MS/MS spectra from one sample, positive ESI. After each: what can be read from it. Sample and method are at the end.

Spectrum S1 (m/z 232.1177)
m/z 83.0496 (21) <C5H7O+ (C5H11NO4 lost)>
m/z 84.0449 (39) <C4H6NO+ (C6H12O4 lost)>
m/z 85.0289 (29) <C4H5O2+ (C6H13NO3 lost)>
m/z 95.0496 (10) <C6H7O+ (C4H11NO4 lost)>
m/z 96.0446 (13) <C5H6NO+ (C5H12O4 lost)>
m/z 98.0605 (16) <C5H8NO+ (C5H10O4 lost)>
m/z 99.0444 (13) <C5H7O2+ (C5H11NO3 lost)>
m/z 111.0444 (37) <C6H7O2+ (C4H11NO3 lost)>
m/z 126.0550 (62) <C6H8NO2+ (C4H10O3 lost)>
m/z 128.0707 (17) <C6H10NO2+ (C4H8O3 lost)>
m/z 138.0549 (100) <C7H8NO2+ (C3H10O3 lost)>
m/z 140.0706 (26) <C7H10NO2+ (C3H8O3 lost)>
m/z 154.0498 (18) <C7H8NO3+ (C3H10O2 lost)>
m/z 154.0858 (11) <C8H12NO2+ (C2H6O3 lost)>
m/z 158.0815 (10) <C7H12NO3+ (C3H6O2 lost)>
m/z 168.0652 (19) <C8H10NO3+ (C2H8O2 lost)>
m/z 172.0970 (13) <C8H14NO3+ (C2H4O2 lost)>
m/z 182.0811 (13) <C9H12NO3+ (CH6O2 lost)>
m/z 196.0961 (10)
m/z 197.0807 (12) <C10H13O4+ (H2O + NH3 lost)>
m/z 200.0919 (10) <C9H14NO4+ (CH4O lost)>
m/z 214.1070 (13) <C10H16NO4+ (H2O lost)>
Result: The ion is C10H18NO5+. Confidence 1.00. tR 1.6 min.

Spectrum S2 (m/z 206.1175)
m/z 85.0652 (2) <C5H9O+ (C7H7NO lost)>
m/z 86.0604 (2) <C4H8NO+ (C8H8O lost)>
m/z 88.0762 (32) <C4H10NO+ (C8H6O lost)>
m/z 98.0605 (3) <C5H8NO+ (C7H8O lost)>
m/z 100.0759 (2) <C5H10NO+ (C7H6O lost)>
m/z 111.0440 (2) <C6H7O2+ (C6H9N lost)>
m/z 112.0758 (2) <C6H10NO+ (C6H6O lost)>
m/z 113.0600 (18) <C6H9O2+ (C6H7N lost)>
m/z 114.0551 (5) <C5H8NO2+ (C7H8 lost)>
m/z 118.0866 (3) <C5H12NO2+ (C7H4 lost)>
m/z 128.0706 (6) <C6H10NO2+ (C6H6 lost)>
m/z 132.0657 (5)
m/z 132.1019 (20)
m/z 142.0497 (2)
m/z 142.0861 (2) <C7H12NO2+ (C5H4 lost)>
m/z 146.0809 (6)
m/z 156.0654 (6)
m/z 160.1120 (3) <C11H14N+ (CH2O2 lost)>
m/z 171.0652 (3)
m/z 174.1128 (4)
m/z 188.1069 (5) <C12H14NO+ (H2O lost)>
m/z 206.1174 (100) <C12H16NO2+ precursor>
Result: The ion is C12H16NO2+. Confidence 0.99. tR 1.6 min.

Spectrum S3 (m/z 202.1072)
m/z 75.0447 (50) <C3H7O2+ (C6H9NO2 lost)>
m/z 82.0657 (11) <C5H8N+ (C4H8O4 lost)>
m/z 83.0497 (38) <C5H7O+ (C4H9NO3 lost)>
m/z 84.0449 (100) <C4H6NO+ (C5H10O3 lost)>
m/z 85.0289 (19) <C4H5O2+ (C5H11NO2 lost)>
m/z 86.0606 (12) <C4H8NO+ (C5H8O3 lost)>
m/z 97.0651 (25) <C6H9O+ (C3H7NO3 lost)>
m/z 98.0604 (33) <C5H8NO+ (C4H8O3 lost)>
m/z 99.0444 (61) <C5H7O2+ (C4H9NO2 lost)>
m/z 100.0761 (17) <C5H10NO+ (C4H6O3 lost)>
m/z 110.0604 (35) <C6H8NO+ (C3H8O3 lost)>
m/z 111.0443 (35) <C6H7O2+ (C3H9NO2 lost)>
m/z 124.0758 (19) <C7H10NO+ (C2H6O3 lost)>
m/z 125.0599 (37) <C7H9O2+ (C2H7NO2 lost)>
m/z 126.0551 (41) <C6H8NO2+ (C3H8O2 lost)>
m/z 128.0708 (33) <C6H10NO2+ (C3H6O2 lost)>
m/z 140.0704 (28) <C7H10NO2+ (C2H6O2 lost)>
m/z 142.0863 (61) <C7H12NO2+ (C2H4O2 lost)>
m/z 152.0702 (16) <C8H10NO2+ (CH6O2 lost)>
m/z 170.0811 (15) <C8H12NO3+ (CH4O lost)>
m/z 184.0963 (19)
m/z 202.1072 (49) <C9H16NO4+ precursor>
Result: The ion is C9H16NO4+. Confidence 1.00. tR 1.6 min.

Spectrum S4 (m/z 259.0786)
m/z 81.0340 (3) <C5H5O+ (C4H11NaO6 lost)>
m/z 98.0605 (3)
m/z 99.0444 (3) <C5H7O2+ (C4H9NaO5 lost)>
m/z 101.0602 (3) <C5H9O2+ (C4H7NaO5 lost)>
m/z 105.0702 (3) <C8H9+ (CH7NaO7 lost)>
m/z 109.0654 (3) <C7H9O+ (C2H7NaO6 lost)>
m/z 110.0605 (3)
m/z 111.0444 (3) <C6H7O2+ (C3H9NaO5 lost)>
m/z 121.0645 (3) <C8H9O+ (CH7NaO6 lost)>
m/z 125.0601 (5) <C7H9O2+ (C2H7NaO5 lost)>
m/z 128.0706 (3)
m/z 130.0862 (3)
m/z 139.0393 (3) <C7H7O3+ (C2H9NaO4 lost)>
m/z 149.0597 (3)
m/z 153.0546 (3) <C8H9O3+ (CH7NaO4 lost)>
m/z 167.0702 (3) <C9H11O3+ (H5NaO4 lost)>
m/z 181.0975 (2)
m/z 185.0935 (3)
m/z 199.1096 (3)
m/z 227.1041 (3)
m/z 241.1195 (4)
m/z 259.0789 (100) <C9H16NaO7+ precursor>
Result: Likely formula C9H16O7 ([M+Na]+, ion C9H16NaO7+). Another ion of the same compound would help confirm this. Confidence 0.92. tR 1.6 min.

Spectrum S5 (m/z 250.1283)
m/z 84.0449 (39) <C4H6NO+ (C6H14O5 lost)>
m/z 95.0498 (8) <C6H7O+ (C4H13NO5 lost)>
m/z 98.0605 (31) <C5H8NO+ (C5H12O5 lost)>
m/z 108.0447 (17) <C6H6NO+ (C4H14O5 lost)>
m/z 109.0287 (13) <C6H5O2+ (C4H15NO4 lost)>
m/z 110.0603 (10) <C6H8NO+ (C4H12O5 lost)>
m/z 111.0444 (21) <C6H7O2+ (C4H13NO4 lost)>
m/z 126.0551 (100) <C6H8NO2+ (C4H12O4 lost)>
m/z 128.0706 (10) <C6H10NO2+ (C4H10O4 lost)>
m/z 130.0864 (9) <C6H12NO2+ (C4H8O4 lost)>
m/z 138.0548 (16) <C7H8NO2+ (C3H12O4 lost)>
m/z 140.0705 (48) <C7H10NO2+ (C3H10O4 lost)>
m/z 141.0546 (27) <C7H9O3+ (C3H11NO3 lost)>
m/z 144.0659 (8) <C6H10NO3+ (C4H10O3 lost)>
m/z 158.0811 (62) <C7H12NO3+ (C3H8O3 lost)>
m/z 168.0654 (9) <C8H10NO3+ (C2H10O3 lost)>
m/z 182.0811 (77) <C9H12NO3+ (CH8O3 lost)>
m/z 200.0917 (66) <C9H14NO4+ (CH6O2 lost)>
m/z 204.1013 (9)
m/z 218.1018 (56)
m/z 232.0961 (15)
m/z 232.1352 (10)
Result: Likely formula C10H19NO6 ([M+H]+, ion C10H20NO6+). Class: Organooxygen compounds. Confidence 1.00. tR 1.6 min.

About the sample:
Source given for the study: environmental samples
Instrument: Q Exactive
Study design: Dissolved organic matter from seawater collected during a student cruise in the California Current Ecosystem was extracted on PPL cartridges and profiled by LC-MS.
Material: seawater dissolved organic matter
Setting: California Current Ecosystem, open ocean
Extract: solid-phase extraction, PPL cartridge
Project: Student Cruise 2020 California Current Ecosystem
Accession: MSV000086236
